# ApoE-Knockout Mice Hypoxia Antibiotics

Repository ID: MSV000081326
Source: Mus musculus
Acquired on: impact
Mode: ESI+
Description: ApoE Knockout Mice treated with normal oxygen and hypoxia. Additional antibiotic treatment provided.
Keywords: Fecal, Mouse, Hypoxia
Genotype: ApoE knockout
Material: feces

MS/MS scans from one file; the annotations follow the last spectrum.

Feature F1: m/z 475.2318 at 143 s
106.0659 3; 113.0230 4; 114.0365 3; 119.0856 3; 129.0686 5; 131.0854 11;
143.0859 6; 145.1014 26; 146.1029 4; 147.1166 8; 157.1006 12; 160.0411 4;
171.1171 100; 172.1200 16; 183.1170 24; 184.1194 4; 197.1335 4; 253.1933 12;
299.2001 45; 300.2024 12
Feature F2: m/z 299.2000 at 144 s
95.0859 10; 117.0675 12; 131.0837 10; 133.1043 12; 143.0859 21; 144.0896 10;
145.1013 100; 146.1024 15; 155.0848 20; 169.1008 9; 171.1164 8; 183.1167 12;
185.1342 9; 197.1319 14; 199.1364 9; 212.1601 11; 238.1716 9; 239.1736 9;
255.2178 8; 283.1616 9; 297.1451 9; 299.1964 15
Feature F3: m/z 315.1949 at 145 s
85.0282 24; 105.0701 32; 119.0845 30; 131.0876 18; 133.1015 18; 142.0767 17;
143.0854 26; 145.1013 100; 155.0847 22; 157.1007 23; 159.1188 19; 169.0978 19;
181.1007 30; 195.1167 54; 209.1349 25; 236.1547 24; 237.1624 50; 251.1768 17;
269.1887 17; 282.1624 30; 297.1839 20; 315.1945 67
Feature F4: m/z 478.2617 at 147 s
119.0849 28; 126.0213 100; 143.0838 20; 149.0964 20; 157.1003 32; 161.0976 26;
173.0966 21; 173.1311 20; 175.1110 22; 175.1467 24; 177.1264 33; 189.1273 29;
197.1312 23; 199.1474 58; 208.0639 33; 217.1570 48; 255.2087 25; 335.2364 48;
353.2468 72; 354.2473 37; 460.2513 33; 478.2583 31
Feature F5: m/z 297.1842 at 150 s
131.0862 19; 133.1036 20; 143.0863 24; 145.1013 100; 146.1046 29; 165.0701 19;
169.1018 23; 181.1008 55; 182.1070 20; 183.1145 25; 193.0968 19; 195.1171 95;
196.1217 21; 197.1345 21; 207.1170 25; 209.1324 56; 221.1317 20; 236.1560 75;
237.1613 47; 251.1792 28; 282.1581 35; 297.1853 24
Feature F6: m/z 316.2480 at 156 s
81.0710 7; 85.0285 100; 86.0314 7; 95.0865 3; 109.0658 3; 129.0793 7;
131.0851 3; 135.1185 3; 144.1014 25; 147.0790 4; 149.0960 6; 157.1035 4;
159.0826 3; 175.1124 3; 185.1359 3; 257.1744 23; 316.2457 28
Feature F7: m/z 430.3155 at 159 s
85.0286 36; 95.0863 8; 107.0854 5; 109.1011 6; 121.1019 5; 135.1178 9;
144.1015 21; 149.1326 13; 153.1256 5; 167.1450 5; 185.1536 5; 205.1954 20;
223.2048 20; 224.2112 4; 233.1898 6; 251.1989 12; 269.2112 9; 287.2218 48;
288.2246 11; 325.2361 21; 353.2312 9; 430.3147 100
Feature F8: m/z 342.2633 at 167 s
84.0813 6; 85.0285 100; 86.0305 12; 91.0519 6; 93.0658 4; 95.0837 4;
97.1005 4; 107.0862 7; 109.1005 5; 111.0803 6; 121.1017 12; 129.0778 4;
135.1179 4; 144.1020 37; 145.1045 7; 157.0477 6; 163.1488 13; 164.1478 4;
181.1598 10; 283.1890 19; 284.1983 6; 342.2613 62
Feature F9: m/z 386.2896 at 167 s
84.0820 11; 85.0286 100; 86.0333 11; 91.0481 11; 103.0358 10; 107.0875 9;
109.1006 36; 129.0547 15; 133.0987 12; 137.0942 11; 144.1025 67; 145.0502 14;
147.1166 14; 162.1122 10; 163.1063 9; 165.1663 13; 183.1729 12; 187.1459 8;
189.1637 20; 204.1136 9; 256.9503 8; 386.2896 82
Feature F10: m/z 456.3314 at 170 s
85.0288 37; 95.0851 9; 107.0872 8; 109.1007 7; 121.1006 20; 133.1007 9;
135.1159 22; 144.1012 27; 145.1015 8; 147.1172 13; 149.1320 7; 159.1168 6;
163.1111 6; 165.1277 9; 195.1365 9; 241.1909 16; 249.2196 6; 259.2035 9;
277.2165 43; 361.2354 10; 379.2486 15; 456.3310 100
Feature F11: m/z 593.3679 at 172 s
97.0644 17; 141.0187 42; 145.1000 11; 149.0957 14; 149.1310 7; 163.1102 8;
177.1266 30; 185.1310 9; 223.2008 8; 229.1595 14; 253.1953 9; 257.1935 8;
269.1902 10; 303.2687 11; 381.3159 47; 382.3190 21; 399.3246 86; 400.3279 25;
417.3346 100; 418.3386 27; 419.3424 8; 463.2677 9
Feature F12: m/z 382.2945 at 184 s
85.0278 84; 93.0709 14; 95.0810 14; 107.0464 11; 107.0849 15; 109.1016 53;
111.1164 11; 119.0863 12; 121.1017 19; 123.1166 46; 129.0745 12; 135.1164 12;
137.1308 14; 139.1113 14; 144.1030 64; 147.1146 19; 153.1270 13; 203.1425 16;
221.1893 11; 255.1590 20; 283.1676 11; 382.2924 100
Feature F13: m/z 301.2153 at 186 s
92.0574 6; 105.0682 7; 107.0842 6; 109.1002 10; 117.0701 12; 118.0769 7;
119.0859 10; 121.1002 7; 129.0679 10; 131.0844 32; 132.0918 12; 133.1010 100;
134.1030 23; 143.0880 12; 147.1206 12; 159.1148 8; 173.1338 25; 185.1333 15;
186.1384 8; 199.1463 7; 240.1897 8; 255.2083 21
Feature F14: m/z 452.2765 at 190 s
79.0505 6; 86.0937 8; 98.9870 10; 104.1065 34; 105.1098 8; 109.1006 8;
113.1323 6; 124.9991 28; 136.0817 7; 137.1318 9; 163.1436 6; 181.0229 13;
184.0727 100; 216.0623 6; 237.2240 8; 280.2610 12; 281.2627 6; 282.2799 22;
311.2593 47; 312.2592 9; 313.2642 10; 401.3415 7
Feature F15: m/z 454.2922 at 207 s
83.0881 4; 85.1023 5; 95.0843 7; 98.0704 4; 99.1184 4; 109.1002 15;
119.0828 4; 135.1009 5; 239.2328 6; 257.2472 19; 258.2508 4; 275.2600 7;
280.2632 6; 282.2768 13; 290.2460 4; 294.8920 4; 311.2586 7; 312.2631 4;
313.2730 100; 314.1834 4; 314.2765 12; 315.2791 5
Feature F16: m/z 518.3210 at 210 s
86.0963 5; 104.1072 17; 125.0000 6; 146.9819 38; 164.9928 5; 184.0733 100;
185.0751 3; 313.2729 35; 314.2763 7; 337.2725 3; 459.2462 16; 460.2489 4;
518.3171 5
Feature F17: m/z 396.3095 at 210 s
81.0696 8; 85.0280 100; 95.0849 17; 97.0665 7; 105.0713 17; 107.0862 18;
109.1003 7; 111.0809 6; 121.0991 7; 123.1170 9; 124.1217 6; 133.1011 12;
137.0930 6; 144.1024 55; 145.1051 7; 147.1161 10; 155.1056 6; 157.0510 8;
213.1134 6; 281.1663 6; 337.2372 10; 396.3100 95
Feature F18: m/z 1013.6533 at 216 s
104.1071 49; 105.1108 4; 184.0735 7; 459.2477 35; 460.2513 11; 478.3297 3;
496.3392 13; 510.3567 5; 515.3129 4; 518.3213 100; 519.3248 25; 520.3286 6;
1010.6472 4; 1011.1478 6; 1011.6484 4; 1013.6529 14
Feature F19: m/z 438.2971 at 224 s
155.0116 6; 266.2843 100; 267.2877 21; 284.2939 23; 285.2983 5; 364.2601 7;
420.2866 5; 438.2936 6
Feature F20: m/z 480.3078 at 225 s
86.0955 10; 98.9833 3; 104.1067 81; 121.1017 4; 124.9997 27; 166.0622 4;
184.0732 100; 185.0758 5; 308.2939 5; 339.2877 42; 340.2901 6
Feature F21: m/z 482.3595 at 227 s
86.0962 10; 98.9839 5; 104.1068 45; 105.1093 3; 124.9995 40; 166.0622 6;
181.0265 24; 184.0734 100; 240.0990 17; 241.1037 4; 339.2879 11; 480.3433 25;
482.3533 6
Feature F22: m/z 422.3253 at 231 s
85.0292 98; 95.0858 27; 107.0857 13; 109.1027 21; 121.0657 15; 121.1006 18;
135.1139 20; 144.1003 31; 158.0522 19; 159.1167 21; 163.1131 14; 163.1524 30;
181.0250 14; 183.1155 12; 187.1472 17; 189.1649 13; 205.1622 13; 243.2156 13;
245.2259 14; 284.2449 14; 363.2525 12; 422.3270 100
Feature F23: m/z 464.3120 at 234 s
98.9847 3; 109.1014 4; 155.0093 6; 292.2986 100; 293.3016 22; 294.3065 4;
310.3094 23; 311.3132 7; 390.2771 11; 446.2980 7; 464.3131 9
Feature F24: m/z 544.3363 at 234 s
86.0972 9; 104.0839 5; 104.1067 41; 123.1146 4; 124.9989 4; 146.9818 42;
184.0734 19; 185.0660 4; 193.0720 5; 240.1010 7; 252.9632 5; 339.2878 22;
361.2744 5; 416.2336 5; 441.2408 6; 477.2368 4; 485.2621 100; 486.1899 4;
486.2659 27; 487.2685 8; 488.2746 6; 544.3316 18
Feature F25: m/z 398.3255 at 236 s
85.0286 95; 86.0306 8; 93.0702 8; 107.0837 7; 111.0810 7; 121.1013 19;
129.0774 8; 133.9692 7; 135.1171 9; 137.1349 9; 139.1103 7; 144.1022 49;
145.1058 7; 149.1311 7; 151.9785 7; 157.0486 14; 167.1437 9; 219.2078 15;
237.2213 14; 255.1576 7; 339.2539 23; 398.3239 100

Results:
F1 (475.2318): Likely formula C26H34O8 ([M+H]+, ion C26H35O8+). (p = 0.92).
Peak assignments: 113.0230 C5H5O3+ | 131.0854 C10H11+ | 143.0859 C11H11+ | 145.1014 C11H13+ | 147.1166 C11H15+ | 157.1006 C12H13+ | 171.1171 C13H15+ | 183.1170 C14H15+ | 299.2001 C20H27O2+
F2 (299.2000): The ion is C20H27O2+.
Peak assignments: 95.0859 C7H11+ | 143.0859 C11H11+ | 145.1013 C11H13+ | 155.0848 C12H11+ | 169.1008 C13H13+ | 171.1164 C13H15+ | 183.1167 C14H15+ | 197.1319 C15H17+
F3 (315.1949): The ion is C20H27O3+. Likely class: Prenol lipids.
Peak assignments: 85.0282 C4H5O2+ | 105.0701 C8H9+ | 119.0845 C9H11+ | 133.1015 C10H13+ | 142.0767 C11H10+• | 143.0854 C11H11+ | 145.1013 C11H13+ | 155.0847 C12H11+ | 157.1007 C12H13+ | 181.1007 C14H13+ | 195.1167 C15H15+ | 236.1547 C18H20+• | 237.1624 C18H21+ (C2H6O3 lost) | 269.1887 C19H25O+ (CH2O2 lost) | 297.1839 C20H25O2+ (H2O lost) | 315.1945 C20H27O3+ (precursor)
F4 (478.2617): Likely formula C26H39NO5S ([M+H]+, ion C26H40NO5S+). Likely class: Steroids and steroid derivatives.
Ranked candidates: CC(CCC(=O)NCCS(=O)(=O)O)C1CCC2C3C=CC4=CC(=O)CCC4(C)C3CCC12C as [M+H]+ (in silico) 0.17 | CC(CCC(=O)NCCS(=O)(=O)O)C1CCC2C3C(O)CC4=CC(=O)CCC4(C)C3CCC12C as [M+H-H2O]+ 0.06 | something else 0.77
Peak assignments: 119.0849 C9H11+ | 126.0213 C2H8NO3S+ | 149.0964 C10H13O+ | 157.1003 C12H13+ | 173.0966 C12H13O+ | 175.1110 C12H15O+ | 177.1264 C12H17O+ | 189.1273 C13H17O+ | 197.1312 C15H17+ | 199.1474 C15H19+ | 208.0639 C7H14NO4S+ | 335.2364 C24H31O+ | 353.2468 C24H33O2+ | 460.2513 C26H38NO4S+ (H2O lost) | 478.2583 C26H40NO5S+ (precursor)
F5 (297.1842): The ion is C20H25O2+. (p = 1.00).
Ranked candidates: 15-Hydroxy-6-en-dehydroabietic acid, CC(C)(O)c1ccc2c(c1)C=CC1C(C)(C(=O)O)CCCC21C as [M+H-H2O]+ 0.07 | C=C(C)c1ccc2c(c1)C=CC1C(C)(C(=O)O)CCCC21C as [M+H]+ 0.05 | something else 0.88
Peak assignments: 131.0862 C10H11+ | 145.1013 C11H13+ | 165.0701 C13H9+ | 169.1018 C13H13+ | 181.1008 C14H13+ | 195.1171 C15H15+ | 207.1170 C16H15+ (C4H10O2 lost) | 209.1324 C16H17+ (C4H8O2 lost) | 221.1317 C17H17+ (C3H8O2 lost) | 236.1560 C18H20+• | 251.1792 C19H23+ (CH2O2 lost) | 297.1853 C20H25O2+ (precursor)
F6 (316.2480): CAR 10:0, C17H33NO4, [M+H]+; acylcarnitine by its class-specific fragments.
Peak assignments: 85.0285 C4H5O2+ | 144.1014 C7H14NO2+ | 149.0960 C10H13O+ | 257.1744 C14H25O4+ (C3H9N lost) | 316.2457 C17H34NO4+ (precursor)
F7 (430.3155): Level 3: CAR 16:1;O2 | C23H43NO6 | [M+H]+. Only the carbons, unsaturation and extra oxygens of the chain are known.
Peak assignments: 85.0286 C4H5O2+ | 95.0863 C7H11+ | 107.0854 C8H11+ | 109.1011 C8H13+ | 121.1019 C9H13+ | 144.1015 C7H14NO2+ | 149.1326 C11H17+ | 185.1536 C11H21O2+ | 205.1954 C15H25+ | 223.2048 C15H27O+ | 233.1898 C16H25O+ | 269.2112 C16H29O3+ | 287.2218 C16H31O4+ | 325.2361 C19H33O4+ | 353.2312 C20H33O5+ (C3H11NO lost) | 430.3147 C23H44NO6+ (precursor)
F8 (342.2633): CAR 12:1, C19H35NO4, [M+H]+; acylcarnitine by its class-specific fragments.
Peak assignments: 84.0813 C5H10N+ | 85.0285 C4H5O2+ | 97.1005 C7H13+ | 107.0862 C8H11+ | 109.1005 C8H13+ | 111.0803 C7H11O+ | 121.1017 C9H13+ | 144.1020 C7H14NO2+ | 163.1488 C12H19+ | 283.1890 C16H27O4+ (C3H9N lost) | 342.2613 C19H36NO4+ (precursor)
F9 (386.2896): Fragments are those of a acylcarnitine. Mass fits CAR 14:1;O, C21H39NO5, as [M+H]+. Only the carbons, unsaturation and extra oxygens of the chain are known.
Peak assignments: 85.0286 C4H5O2+ | 109.1006 C8H13+ | 129.0547 C6H9O3+ | 144.1025 C7H14NO2+ | 145.0502 C6H9O4+ | 147.1166 C11H15+ | 162.1122 C7H16NO3+ | 189.1637 C14H21+ | 386.2896 C21H40NO5+ (precursor)
F10 (456.3314): Lipid: CAR 18:2;O2 (C25H45NO6, [M+H]+).
Peak assignments: 85.0288 C4H5O2+ | 95.0851 C7H11+ | 109.1007 C8H13+ | 121.1006 C9H13+ | 133.1007 C10H13+ | 135.1159 C10H15+ | 144.1012 C7H14NO2+ | 147.1172 C11H15+ | 149.1320 C11H17+ | 159.1168 C12H15+ | 163.1111 C11H15O+ | 165.1277 C11H17O+ | 277.2165 C18H29O2+ | 361.2354 C22H33O4+ (C3H13NO2 lost) | 379.2486 C22H35O5+ (C3H11NO lost) | 456.3310 C25H46NO6+ (precursor)
F11 (593.3679): Likely formula C33H52O9 ([M+H]+, ion C33H53O9+). (p = 0.92).
Peak assignments: 97.0644 C6H9O+ | 141.0187 C6H5O4+ | 149.0957 C10H13O+ | 177.1266 C12H17O+ | 253.1953 C19H25+ | 269.1902 C19H25O+ | 303.2687 C21H35O+ | 381.3159 C27H41O+ | 399.3246 C27H43O2+ | 417.3346 C27H45O3+ | 463.2677 C26H39O7+
F12 (382.2945): The ion is C22H40NO4+.
Peak assignments: 85.0278 C4H5O2+ | 107.0849 C8H11+ | 109.1016 C8H13+ | 111.1164 C8H15+ | 119.0863 C9H11+ | 121.1017 C9H13+ | 123.1166 C9H15+ | 135.1164 C10H15+ | 139.1113 C9H15O+ | 153.1270 C10H17O+ | 203.1425 C14H19O+ | 221.1893 C15H25O+ | 255.1590 C14H23O4+ | 382.2924 C22H40NO4+ (precursor)
F13 (301.2153): The ion is C20H29O2+.
Peak assignments: 109.1002 C8H13+ | 117.0701 C9H9+ | 119.0859 C9H11+ | 121.1002 C9H13+ | 131.0844 C10H11+ | 133.1010 C10H13+
F14 (452.2765): The ion is C21H43NO7P+.
Peak assignments: 104.1065 C5H14NO+ | 109.1006 C8H13+ | 113.1323 C8H17+ | 124.9991 C2H6O4P+ | 137.1318 C10H17+ | 184.0727 C5H15NO4P+ | 216.0623 C5H15NO6P+ | 282.2799 C18H36NO+
F15 (454.2922): Fragments are those of a lysophosphatidylethanolamine. Mass fits LPE 16:0, C21H44NO7P, as [M+H]+.
Peak assignments: 109.1002 C8H13+ | 135.1009 C6H15O3+ | 257.2472 C16H33O2+ | 280.2632 C18H34NO+ | 311.2586 C19H35O3+ | 313.2730 C19H37O3+
F16 (518.3210): The ion is C24H50NNaO7P+. Likely class: Glycerophospholipids. (p = 1.00).
Peak assignments: 86.0963 C5H12N+ | 104.1072 C5H14NO+ | 146.9819 C2H5NaO4P+ | 164.9928 C2H7NaO5P+ | 313.2729 C19H37O3+ | 459.2462 C21H41NaO7P+ (C3H9N lost) | 518.3171 C24H50NNaO7P+ (precursor)
F17 (396.3095): Lipid: CAR 16:2 (C23H41NO4, [M+H]+). Double-bond position and branching are not determined.
Peak assignments: 81.0696 C6H9+ | 85.0280 C4H5O2+ | 95.0849 C7H11+ | 107.0862 C8H11+ | 109.1003 C8H13+ | 111.0809 C7H11O+ | 123.1170 C9H15+ | 133.1011 C10H13+ | 144.1024 C7H14NO2+ | 147.1161 C11H15+ | 155.1056 C9H15O2+ | 337.2372 C20H33O4+ (C3H9N lost) | 396.3100 C23H42NO4+ (precursor)
F18 (1013.6533): The ion is C48H100N2NaO14P2+. (p = 0.99).
Peak assignments: 104.1071 C5H14NO+
F19 (438.2971): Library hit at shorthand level: LPE O-16:1 | C21H44NO6P | [M+H]+. The chain is known only by its carbons and double bonds.
Peak assignments: 266.2843 C18H36N+ | 284.2939 C18H38NO+ | 364.2601 C18H39NO4P+ (C3H6O2 lost) | 420.2866 C21H43NO5P+ (H2O lost) | 438.2936 C21H45NO6P+ (precursor)
F20 (480.3078): The ion is C23H47NO7P+. (p = 1.00).
Peak assignments: 86.0955 C5H12N+ | 104.1067 C5H14NO+ | 124.9997 C2H6O4P+ | 166.0622 C5H13NO3P+ | 184.0732 C5H15NO4P+ | 308.2939 C20H38NO+ | 339.2877 C21H39O3+
F21 (482.3595): Level 3: C24H52NO6P | [M+H]+ | LPC O-16:0 or isomer. The spectrum gives chain length, not branching or attachment site.
Peak assignments: 86.0962 C5H12N+ | 98.9839 H4O4P+ | 104.1068 C5H14NO+ | 124.9995 C2H6O4P+ | 166.0622 C5H13NO3P+ | 184.0734 C5H15NO4P+
F22 (422.3253): Level 3: CAR 18:3 | C25H43NO4 | [M+H]+. Double-bond position and branching are not determined.
Peak assignments: 85.0292 C4H5O2+ | 95.0858 C7H11+ | 107.0857 C8H11+ | 121.1006 C9H13+ | 159.1167 C12H15+ | 187.1472 C14H19+ | 245.2259 C18H29+ | 363.2525 C22H35O4+ (C3H9N lost) | 422.3270 C25H44NO4+ (precursor)
F23 (464.3120): Likely formula C23H46NO6P ([M+H]+, ion C23H47NO6P+). (p = 0.97).
Ranked candidates for C23H46NO6P [M+H]+: CCCCCC=CCC=CCCCCCCCCNCCOP(=O)(O)OCC(O)CO (in silico) 0.14 | something else 0.86
Peak assignments: 109.1014 C8H13+ | 155.0093 C3H8O5P+ | 292.2986 C20H38N+ | 310.3094 C20H40NO+ | 390.2771 C20H41NO4P+ (C3H6O2 lost) | 464.3131 C23H47NO6P+ (precursor)
F24 (544.3363): Likely formula C26H52NO7P ([M+Na]+, ion C26H52NNaO7P+). (p = 0.94).
Peak assignments: 86.0972 C5H12N+ | 104.1067 C5H14NO+ | 146.9818 C2H5NaO4P+ | 361.2744 C23H37O3+ | 485.2621 C23H43NaO7P+ (C3H9N lost) | 488.2746 C22H44NNaO7P+ (C4H8 lost) | 544.3316 C26H52NNaO7P+ (precursor)
F25 (398.3255): acylcarnitine; CAR 16:1; C23H43NO4; [M+H]+.
Peak assignments: 85.0286 C4H5O2+ | 93.0702 C7H9+ | 111.0810 C7H11O+ | 121.1013 C9H13+ | 135.1171 C10H15+ | 144.1022 C7H14NO2+ | 157.0486 C7H9O4+ | 167.1437 C11H19O+ | 237.2213 C16H29O+ | 255.1576 C14H23O4+ | 339.2539 C20H35O4+ (C3H9N lost) | 398.3239 C23H44NO4+ (precursor)
